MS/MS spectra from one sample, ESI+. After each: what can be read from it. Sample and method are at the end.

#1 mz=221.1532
strong (>30%): 79.054 [C6H7+] 93.070 [C7H9+] 105.070 [C8H9+] 119.085 [C9H11+] 161.132 [C12H17+] 185.132 [C14H17+] 221.152 [precursor]
medium (5-30%): 107.085 [C8H11+] 175.148 [C13H19+] 203.142 [C14H19O+]
-> Ion formula C14H21O2+; adduct and structure open. Eluted at 3.9 min.

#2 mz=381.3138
strong (>30%): 381.314 [precursor]
medium (5-30%): 81.070 [C6H9+] 95.085 [C7H11+] 107.085 [C8H11+] 109.101 [C8H13+] 119.085 [C9H11+] 121.101 [C9H13+] 133.101 [C10H13+] 145.101 [C11H13+] 159.116 [C12H15+]
-> Ion formula C27H41O+; adduct and structure open. Eluted at 4.4 min.
Ranked candidates: 0.17 Secalciferol, C=C1CCC(O)CC1=CC=C1CCCC2(C)C1CCC2C(C)CCC(O)C(C)(C)O as [M+H-2H2O]+ | 0.16 C=C(C)CC=CC(C)C1CCC2C3=CC=C4CC(O)CCC4(C)C3CCC21C as [M+H]+ | 0.07 22,25-dihydroxyvitamin D3, C=C1CCC(O)CC1=CC=C1CCCC2(C)C1CCC2C(C)C(O)CCC(C)(C)O as [M+H-2H2O]+ | 0.06 CC(C=CC1CC1C)C1CCC2C3=CC=C4CC(O)CCC4(C)C3CCC21C as [M+H]+ | 0.05 Calcitriol, C=C1C(=CC=C2CCCC3(C)C2CCC3C(C)CCCC(C)(C)O)CC(O)CC1O as [M+H-2H2O]+ | 0.49 other

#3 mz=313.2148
strong (>30%): 119.085 [C9H11+] 133.101 [C10H13+] 157.101 [C12H13+] 171.116 [C13H15+] 313.215 [precursor]
medium (5-30%): 95.085 [C7H11+] 145.101 [C11H13+] 159.117 [C12H15+] 185.132 [C14H17+] 199.148 [C15H19+]
-> Ion formula C21H29O2+; adduct and structure open. Eluted at 4.3 min.

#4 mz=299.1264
strong (>30%): 107.049 [C7H7O+ (*Cc1cccc(O)c1)] 133.064 [C9H9O+]
medium (5-30%): 145.065 [C10H9O+] 149.059 [C9H9O2+] 159.080 [C11H11O+] 235.111 [C17H15O+] 245.096 [C18H13O+] 263.106 [C18H15O2+] 281.116 [C18H17O3+]
weak (<5%): 121.065 [C8H9O+]
-> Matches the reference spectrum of Enterolactone. Formula C18H18O4, ion [M+H]+, structure O=C1OCC(Cc2cccc(O)c2)C1Cc1cccc(O)c1. Regioisomers cannot be ruled out by MS2. Eluted at 4.3 min.

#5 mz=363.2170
strong (>30%): 147.117 [C11H15+] 175.111 [C12H15O+] 193.122 [C12H17O2+] 363.217 [precursor]
medium (5-30%): 84.081 105.070 [C8H9+] 137.061 257.307 345.207 [C21H29O4+]
weak (<5%): 331.887
-> Ion formula C21H31O5+; adduct and structure open. Eluted at 3.7 min.
Ranked candidates for C21H30O5 [M+H]+: 0.12 Poststerone, CC(=O)C1CCC2(O)C3=CC(=O)C4CC(O)C(O)CC4(C)C3CCC12C | 0.11 Chaetopenoid D, CCC(C=CC=CC(=O)OC1C=CC2=CC(O)C(O)CC2(C)C1C)CO | 0.77 other

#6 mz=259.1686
strong (>30%): 159.117 [C12H15+] 199.147 [C15H19+] 259.169 [precursor]
medium (5-30%): 101.060 [C5H9O2+] 117.070 [C9H9+] 131.085 [C10H11+] 145.101 [C11H13+] 157.101 [C12H13+] 158.108 [C12H14+•] 171.117 [C13H15+]
-> Ion formula C17H23O2+; adduct and structure open. Eluted at 4.3 min.

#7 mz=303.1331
strong (>30%): 180.102 [C10H14NO2+] 257.129 [C15H17N2O2+]
medium (5-30%): 124.075 [C7H10NO+] 149.079 285.122 [C16H17N2O3+]
weak (<5%): 70.065 [C4H8N+] 138.091 [C8H12NO+] 148.075 229.134 [C14H17N2O+] 256.095
-> Likely formula C16H18N2O4 ([M+H]+, ion C16H19N2O4+). Eluted at 3.6 min.
Ranked candidates for C16H18N2O4 [M+H]+: 0.17 C=CC1=C(C)C(=CC2=C(C)C(CCC(=O)O)C(=O)N2)NC1=O | 0.83 other

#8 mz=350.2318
strong (>30%): 332.221 [C20H30NO3+] 350.233 [precursor]
medium (5-30%): 81.070 [C6H9+] 91.054 [C7H7+] 95.049 [C6H7O+] 109.101 [C8H13+] 135.079 168.102 [C9H14NO2+] 314.212 [C20H28NO2+] 315.195 [C20H27O3+]
-> Likely formula C20H31NO4 ([M+H]+, ion C20H32NO4+). Eluted at 4.1 min.

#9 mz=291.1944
strong (>30%): 149.096 [C10H13O+] 291.195 [precursor]
medium (5-30%): 67.054 [C5H7+] 81.070 [C6H9+] 93.070 [C7H9+] 121.064 [C8H9O+] 135.080 [C9H11O+] 145.101 [C11H13+] 147.080 [C10H11O+] 273.185 [C18H25O2+]
-> Level 3: related to FA 18:4;O, with -H2 (-2.0157 Da). Likely C18H26O3, observed as [M+H]+. Suggests two fewer hydrogens (one more ring or double bond). The scaffold is a hypothesis. Eluted at 3.7 min.

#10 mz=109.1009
strong (>30%): 67.054 [C5H7+] 81.070 [C6H9+] 87.004 109.101 [precursor]
medium (5-30%): 55.055 [C4H7+] 77.999 79.054 [C6H7+] 86.006 107.085
weak (<5%): 72.937
-> Ion formula C8H13+; adduct and structure open. Eluted at 4.4 min.

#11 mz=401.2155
strong (>30%): 93.070 [C7H9+] 97.101 [C7H13+] 107.085 [C8H11+] 121.101 [C9H13+] 125.096 [C8H13O+] 131.085 [C10H11+] 149.096 [C10H13O+] 167.106 [C10H15O2+] 177.091 [C11H13O2+] 189.112 [C9H17O4+]
-> Likely formula C20H32O8 ([M+H]+, ion C20H33O8+). Eluted at 4.3 min.

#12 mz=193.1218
strong (>30%): 133.101 [C10H13+] 135.044 [C8H7O2+] 147.117 [C11H15+] 157.101 [C12H13+] 175.111 [C12H15O+] 193.122 [precursor]
medium (5-30%): 58.065 91.054 [C7H7+] 105.070 [C8H9+] 119.085 [C9H11+]
-> Ion formula C12H17O2+; adduct and structure open. Eluted at 4.1 min.

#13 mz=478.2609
strong (>30%): 126.022 [C2H8NO3S+] 208.064 [C7H14NO4S+] 335.236 [C24H31O+] 460.249 [C26H38NO4S+] 478.260 [precursor]
medium (5-30%): 209.132 [C16H17+] 227.143 [C16H19O+] 235.148 [C18H19+] 317.225 [C24H29+] 353.246 [C24H33O2+]
-> Ion formula C26H40NO5S+; adduct and structure open. Eluted at 4.1 min.

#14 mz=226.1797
strong (>30%): 81.070 [C6H9+] 83.085 [C6H11+] 95.085 [C7H11+] 163.148 [C12H19+] 180.174 [C12H22N+] 226.180 [precursor]
medium (5-30%): 97.101 [C7H13+] 107.085 [C8H11+] 121.101 [C9H13+] 208.169
-> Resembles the [M+H-H2O]+ spectrum of FA 13:1;O2 (m/z 227.1642); the precursor differs by +HN -O. That gives C13H24NO2+. The scaffold is a hypothesis. Eluted at 4.3 min.

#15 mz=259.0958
strong (>30%): 121.065 [C8H9O+ (*C(C)c1ccc(O)cc1)] 149.059 [C9H9O2+ (*C(=O)C(C)c1ccc(O)cc1)]
medium (5-30%): 119.049 [C8H7O+] 137.059 [C8H9O2+] 165.054 [C9H9O3+ (*C(C)C(=O)c1ccc(O)cc1O)] 213.091 [C14H13O2+] 259.096 [precursor]
weak (<5%): 150.063 224.124 241.085
-> O-Desmethylangolensin, CC(C(=O)c1ccc(O)cc1O)c1ccc(O)cc1; C15H14O4, [M+H]+. No standard was run. Eluted at 4.4 min.
Ranked candidates for C15H14O4 [M+H]+: 0.97 O-Desmethylangolensin, CC(C(=O)c1ccc(O)cc1O)c1ccc(O)cc1 | 0.03 other

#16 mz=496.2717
strong (>30%): 126.022 [C2H8NO3S+] 184.073 [C9H12O4+•] 317.226 [C24H29+] 335.236 [C24H31O+] 353.247 [C24H33O2+]
medium (5-30%): 227.143 [C16H19O+] 235.148 [C18H19+] 253.158 [C18H21O+] 460.250 [C26H38NO4S+] 478.260 [C26H40NO5S+]
-> The ion is best explained as C26H42NO6S+. Eluted at 3.8 min.

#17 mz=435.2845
strong (>30%): 84.081 [C5H10N+] 123.055 [C6H7N2O+] 435.280 [precursor]
medium (5-30%): 82.065 [C5H8N+] 124.039 [C6H6NO2+] 161.033 288.196 [C18H26NO2+] 306.243 [C19H32NO2+] 371.269 [C23H35N2O2+] 389.279 [C23H37N2O3+]
-> Ion formula C24H39N2O5+; adduct and structure open. Eluted at 3.8 min.

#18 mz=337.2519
strong (>30%): 209.132 [C16H17+] 227.143 [C16H19O+] 319.242 [C24H31+] 337.253 [precursor]
medium (5-30%): 81.070 [C6H9+] 85.065 [C5H9O+] 107.085 [C8H11+] 133.101 [C10H13+]
weak (<5%): 95.086 [C7H11+] 171.117 [C13H15+]
-> Best ion formula, uncertain: C24H33O+. Eluted at 3.6 min.

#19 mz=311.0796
strong (>30%): 108.044 [C6H6NO+] 156.011 [C6H6NO2S+] 156.077 [C6H10N3O2+] 311.080 [precursor]
medium (5-30%): 68.050 92.049 [C6H6N+] 218.023 [C6H8N3O4S+] 245.103 [C12H13N4O2+]
weak (<5%): 154.061 [C6H8N3O2+] 155.069
-> [M+H]+ of Sulfadimethoxine (C12H14N4O4S); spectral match. Nc1ccc(S(=O)(=O)Nc2cc(OC)nc(OC)n2)cc1 Ambiguous: Sulfadoxine (COc1ncnc(NS(=O)(=O)c2ccc(N)cc2)c1OC) fits too. Eluted at 3.6 min.

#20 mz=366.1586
strong (>30%): 182.049 [C6H8N5S+] 194.049 [C7H8N5S+] 250.111 [C11H16N5S+]
medium (5-30%): 117.054 [C5H9O3+] 366.157 [precursor]
weak (<5%): 69.070 99.044 138.054 251.115 303.189
-> Likely formula C16H23N5O3S ([M+H]+, ion C16H24N5O3S+). Class: Purine nucleosides. Eluted at 4.4 min.
Ranked candidates for C16H23N5O3S [M+H]+: 0.19 CSc1nc(NCC=C(C)C)c2ncn(C3CC(O)C(CO)O3)c2n1 (in silico) | 0.81 other

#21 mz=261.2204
strong (>30%): 261.221 [precursor]
medium (5-30%): 81.070 [C6H9+] 93.070 [C7H9+] 95.085 [C7H11+] 107.085 [C8H11+] 121.101 [C9H13+] 133.101 [C10H13+] 135.116 [C10H15+] 161.132 [C12H17+] 243.210 [C18H27+]
-> Ion formula C18H29O+; adduct and structure open. Eluted at 4.4 min.

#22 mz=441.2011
strong (>30%): 177.054 [C10H9O3+]
medium (5-30%): 145.028 [C9H5O2+] 265.154 [C14H21N2O3+]
weak (<5%): 72.081 84.081 178.059 248.128 [C14H18NO3+]
-> Level 3: C24H28N2O6 | [M+H]+ | Diferuloyl putrescine or isomer | COc1cc(C=CC(=O)NCCCCNC(=O)C=Cc2ccc(O)c(OC)c2)ccc1O. Eluted at 3.7 min.

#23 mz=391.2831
strong (>30%): 159.117 [C12H15+] 355.262 [C24H35O2+]
medium (5-30%): 81.070 [C6H9+] 95.086 [C7H11+] 133.101 [C10H13+] 145.102 [C11H13+] 173.133 [C13H17+] 199.149 337.253 [C24H33O+] 373.273 [C24H37O3+]
-> Ion formula C24H39O4+; adduct and structure open. Class: Steroids and steroid derivatives. Eluted at 4.1 min.

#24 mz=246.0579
strong (>30%): 228.047 [C13H10NOS+] 246.058 [precursor]
medium (5-30%): 157.100 204.048 [C11H10NOS+] 212.070 [C13H10NO2+]
weak (<5%): 70.066 86.096 150.814 213.078
-> Likely formula C13H11NO2S ([M+H]+, ion C13H12NO2S+). Eluted at 3.9 min.

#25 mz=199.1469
strong (>30%): 199.148 [precursor]
medium (5-30%): 74.097 143.085 [C11H11+] 157.101 [C12H13+] 171.116 [C13H15+]
weak (<5%): 93.070 [C7H9+] 100.075 105.070 [C8H9+] 119.085 [C9H11+] 184.124 [C14H16+•]
-> Ion formula C15H19+; adduct and structure open. Eluted at 4.1 min.

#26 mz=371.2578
strong (>30%): 353.247 [C24H33O2+]
medium (5-30%): 81.070 [C6H9+] 95.085 [C7H11+] 145.100 [C11H13+] 157.101 [C12H13+] 159.116 [C12H15+] 211.148 [C16H19+] 225.163 [C17H21+] 335.235 [C24H31O+] 354.250
-> Ion formula C24H35O3+; adduct and structure open. Eluted at 3.9 min.

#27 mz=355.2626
strong (>30%): 81.070 [C6H9+] 93.070 [C7H9+] 95.085 [C7H11+] 107.085 [C8H11+] 121.101 [C9H13+] 145.101 [C11H13+] 147.117 [C11H15+] 159.117 [C12H15+] 160.119 161.132 [C12H17+]
-> Best ion formula, uncertain: C24H35O2+. Eluted at 4.5 min.

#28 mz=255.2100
strong (>30%): 255.210 [precursor]
medium (5-30%): 105.070 [C8H9+] 107.085 [C8H11+] 145.101 [C11H13+] 147.117 [C11H15+] 159.116 [C12H15+] 173.132 [C13H17+] 199.147 [C15H19+] 239.179 [C18H23+]
weak (<5%): 161.132 [C12H17+]
-> Ion formula C19H27+; adduct and structure open. Eluted at 4.5 min.
Ranked candidates: 0.17 Androsterone, CC12CCC3C(CCC4CC(O)CCC43C)C1CCC2=O as [M+H-2H2O]+ | 0.16 CC12CCCC1C1=CC=C3C=CCCC3(C)C1CC2 as [M+H]+ | 0.67 other

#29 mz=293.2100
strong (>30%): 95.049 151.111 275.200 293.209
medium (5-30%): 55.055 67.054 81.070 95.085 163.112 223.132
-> No annotation. Eluted at 4.2 min.

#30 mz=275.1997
strong (>30%): 133.101 [C10H13+] 275.200 [precursor]
medium (5-30%): 91.054 [C7H7+] 95.085 [C7H11+] 105.070 [C8H9+] 107.085 [C8H11+] 119.085 [C9H11+] 131.085 [C10H11+] 145.101 [C11H13+] 147.116 [C11H15+]
-> Ion formula C18H27O2+; adduct and structure open. Class: Fatty Acyls. Eluted at 4.0 min.

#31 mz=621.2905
strong (>30%): 140.070 [C7H10NO2+] 148.076 [C9H10NO+] 164.070 [C9H10NO2+] 166.086 [C9H12NO2+] 287.139 [C16H19N2O3+] 311.138 [C18H19N2O3+] 313.153 [C18H21N2O3+] 337.118 [C19H17N2O4+] 339.133 [C19H19N2O4+] 462.200 [C26H28N3O5+]
-> Likely formula C33H40N4O8 ([M+H]+, ion C33H41N4O8+). Eluted at 3.7 min.

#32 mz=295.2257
strong (>30%): 67.054 [C5H7+] 81.070 [C6H9+] 93.070 [C7H9+] 95.085 [C7H11+] 107.085 [C8H11+] 109.101 [C8H13+] 121.101 [C9H13+] 135.117 [C10H15+] 277.216 [C18H29O2+] 295.226 [precursor]
-> Ion formula C18H31O3+; adduct and structure open. Eluted at 4.2 min.

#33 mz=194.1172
strong (>30%): 135.044 [C8H7O2+] 194.117 [precursor]
medium (5-30%): 58.065 [C3H8N+] 133.101 [C10H13+]
weak (<5%): 79.054 81.070 107.049 [C7H7O+] 119.085 [C9H11+] 135.117 136.047
-> Ion formula C11H16NO2+; adduct and structure open. Eluted at 3.9 min.
Ranked candidates for C11H16NO2 [M]+: 0.30 (4-carboxyphenyl)methyl-trimethylazanium, C[N+](C)(C)Cc1ccc(C(=O)O)cc1 | 0.70 other

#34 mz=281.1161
strong (>30%): 133.065 [C9H9O+]
medium (5-30%): 107.049 [C7H7O+] 149.059 [C9H9O2+] 245.096 [C18H13O+] 263.106 [C18H15O2+] 281.116 [precursor]
weak (<5%): 105.070 [C8H9+] 134.068 235.112
-> Ion formula C18H17O3+; adduct and structure open. Eluted at 4.3 min.
Ranked candidates for C18H18O4 [M+H-H2O]+: 0.30 Enterolactone, O=C1OCC(Cc2cccc(O)c2)C1Cc1cccc(O)c1 | 0.70 other

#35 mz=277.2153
strong (>30%): 81.070 [C6H9+] 93.070 [C7H9+] 107.085 [C8H11+] 121.101 [C9H13+] 135.116 [C10H15+] 277.215 [precursor]
medium (5-30%): 67.055 [C5H7+] 79.054 [C6H7+] 95.085 [C7H11+] 149.132 [C11H17+]
-> Ion formula C18H29O2+; adduct and structure open. Eluted at 4.5 min.

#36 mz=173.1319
strong (>30%): 131.085 [C10H11+] 173.132 [precursor]
medium (5-30%): 117.070 [C9H9+] 119.085 [C9H11+] 145.101 [C11H13+] 158.109 [C12H14+•]
weak (<5%): 81.070 [C6H9+] 105.070 [C8H9+] 143.085 [C11H11+] 144.093 [C11H12+•]
-> Ion formula C13H17+; adduct and structure open. Eluted at 4.5 min.

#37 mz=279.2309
strong (>30%): 67.054 [C5H7+] 81.070 [C6H9+] 93.070 [C7H9+] 95.085 [C7H11+] 109.101 [C8H13+] 121.101 [C9H13+] 123.117 [C9H15+] 261.221 [C18H29O+] 279.231 [precursor]
medium (5-30%): 135.117 [C10H15+]
-> Ion formula C18H31O2+; adduct and structure open. Eluted at 4.4 min.

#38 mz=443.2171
strong (>30%): 177.054 [C10H9O3+] 267.169 [C14H23N2O3+]
medium (5-30%): 70.065 [C4H8N+] 72.081 [C4H10N+] 145.028 [C9H5O2+] 250.142 [C14H20NO3+]
weak (<5%): 86.097 137.060 178.057 201.102
-> Ion formula C24H31N2O6+; adduct and structure open. Class: Cinnamic acids and derivatives. Eluted at 3.6 min.

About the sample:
Organism or sample type: Mus musculus
Acquired on: Q Exactive
This injection: treatment: MV; extract: methanol-water (1:1); material: stool; time: necropsy; method: C18 reverse phase, positive mode, Q Exactive; latitude and longitude as deposited: 42.06 N, 87.67 W; strain: C57BL/6N; sleep: ad libitum
Dataset: ONR Primary - Stool
Tags: sleep, GNPS, ONR, Stool, Metabolomics
